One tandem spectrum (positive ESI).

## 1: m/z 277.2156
{"mzs": [43.0542,55.0554,57.0711,67.0534,79.0532,81.0708,86.0671,93.0692,95.0863,99.0438,105.0697,107.0845,109.0270,109.0640,119.0852,123.0796,123.1181,125.0954,131.0851,135.1162,145.0983,189.0930,195.0870,203.1065,205.1590,231.2098,235.0932,277.2119], "intensities": [22,24,29,43,100,71,19,35,40,19,17,32,39,26,53,32,75,22,19,24,17,19,15,23,22,22,19,37], "ion": ["C3H7+","","","C5H7+","C6H7+","","","C7H9+","C7H11+","C5H7O2+","C8H9+","C8H11+","","C7H9O+","C9H11+","C8H11O+","","C8H13O+","C10H11+","C10H15+","","","","","C14H21O+ (loss of C4H8O)","C17H27+ (loss of CH2O2)","",""]}
Interpretation: Composition C18H29O2+; not identified further. (p = 1.00). tR 10.0 min.
Ranked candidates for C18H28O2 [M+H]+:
  Bolandiol, CC12CCC3C4CCC(O)C=C4CCC3C1CCC2O, p=7%
  none of these, p=93%

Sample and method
Organism or sample type: Homo sapiens
Instrument: 6545 Q-TOF LC/MS
Method: reversed-phase LC
Dose: 5 uL injection
Dataset: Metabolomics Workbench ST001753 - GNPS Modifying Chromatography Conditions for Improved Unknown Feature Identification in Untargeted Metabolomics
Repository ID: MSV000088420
